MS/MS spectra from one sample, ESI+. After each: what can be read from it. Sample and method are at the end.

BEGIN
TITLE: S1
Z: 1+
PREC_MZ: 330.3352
99.045	1
102.092	4
106.088	6
107.094	1
147.117	1
159.119	1
181.216	1
191.175	1
193.149	1
230.141	1
237.165	1
240.243	1
251.139	1
267.212	1
268.301	1 C18H38N+ loss of C2H6O2
273.242	1
283.157	1
286.311	4 C18H40NO+ loss of C2H4O
287.150	1
287.305	1
289.143	1
312.326	17 C20H42NO+ loss of H2O
313.327	3
314.329	1
319.168	1
328.314	1
330.336	100 C20H44NO2+ precursor
END
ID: Composition C20H44NO2+; not identified further. Class: Fatty Acyls. Elutes at 365 s.

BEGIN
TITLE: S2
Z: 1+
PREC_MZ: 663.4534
161.906	3
196.977	3
250.953	2
257.013	2
319.155	3
327.081	4
330.109	3
347.176	3
363.174	4
383.143	12
384.157	5
439.126	3
439.156	4
439.202	39 C26H32O4P+
440.201	7
495.264	100
496.268	21
497.279	6
524.941	2
551.331	47 C34H48O4P+
552.331	13
553.334	5
607.394	19
608.397	9
620.504	2
663.449	7 C42H64O4P+ precursor
END
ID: [M+H]+ of Tris(2,4-di-tert-butylphenyl)phosphate (C42H63O4P); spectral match. CC(C)(C)c1ccc(OP(=O)(Oc2ccc(C(C)(C)C)cc2C(C)(C)C)Oc2ccc(C(C)(C)C)cc2C(C)(C)C)c(C(C)(C)C)c1. Belongs to Organic phosphoric acids and derivatives. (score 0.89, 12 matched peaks). Elutes at 617 s.

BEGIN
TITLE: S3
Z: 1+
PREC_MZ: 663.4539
106.074	2
135.002	3
158.964	4
170.025	2
191.944	3
255.052	2
299.206	2
307.107	2
325.172	2
327.073	2
364.167	2
383.140	19 C22H24O4P+
384.150	3
427.154	2
439.152	3
439.205	43 C26H32O4P+
440.204	10
495.265	100 C30H40O4P+
496.271	32
497.270	6
551.327	54
552.335	18 C34H49O4P+•
553.317	4
553.354	3
607.395	21
608.403	9
609.363	2
622.031	4
663.462	9
END
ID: Tris(2,4-di-tert-butylphenyl)phosphate, C42H63O4P, [M+H]+, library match (level 2). SMILES CC(C)(C)c1ccc(OP(=O)(Oc2ccc(C(C)(C)C)cc2C(C)(C)C)Oc2ccc(C(C)(C)C)cc2C(C)(C)C)c(C(C)(C)C)c1. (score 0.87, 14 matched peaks). Elutes at 616 s.

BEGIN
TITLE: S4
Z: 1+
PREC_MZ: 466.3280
98.986	2
155.009	9
294.315	100 C20H40N+
295.315	22
312.325	19
313.326	6
392.291	5
466.333	5 C23H49NO6P+ precursor
END
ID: Likely formula C23H48NO6P ([M+H]+, ion C23H49NO6P+). Elutes at 401 s.
Ranked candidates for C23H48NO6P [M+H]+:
CCCCCCCCC=CCCCCCCCCNCCOP(=O)(O)OCC(O)CO (in silico): 0.09
other: 0.91

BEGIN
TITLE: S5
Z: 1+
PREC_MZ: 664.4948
101.072	7
109.089	8
126.002	5
139.067	8
149.007	5
153.059	5
154.077	5
175.155	4
184.073	100 C5H15NO4P+
185.078	7
189.005	4
195.118	5 C15H15+
197.101	5
203.066	5
239.160	5
270.780	5
339.217	6 C19H31O5+
352.938	5
376.322	5
381.252	5
455.981	5
540.006	8
621.972	10
622.034	56
END
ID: Fragments are those of a phosphatidylcholine. Mass fits PC 27:0, C35H70NO8P, as [M+H]+. Sum composition; the individual chains are not resolved. Elutes at 454 s.

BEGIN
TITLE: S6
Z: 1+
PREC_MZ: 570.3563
104.106	18 C5H14NO+
112.987	6 C4HO4+
137.114	5
145.098	7
171.105	6
175.075	5 C11H11O2+
184.040	5 C11H6NO2+
184.072	100 C9H12O4+•
185.066	5
185.085	6
194.108	5
194.922	6
196.950	4
199.033	5
200.069	5
221.093	8 C9H18O4P+
222.053	7 C7H13NO5P+
255.964	5
262.985	4
277.166	5
282.104	5
297.179	4
309.986	4
325.217	5
327.086	5
341.201	5
383.129	5
463.962	5
479.219	4
513.296	5 C27H46O7P+ loss of C3H7N
535.074	8
536.972	5
544.374	4
552.333	10
568.358	6
570.355	7 C30H53NO7P+ precursor
END
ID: LPC 22:5, C30H52NO7P, [M+H]+; lysophosphatidylcholine by its class-specific fragments. Elutes at 360 s.

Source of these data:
Study organism: Coral
MS platform: Q Exactive
Study: Coral Organelles
Accession: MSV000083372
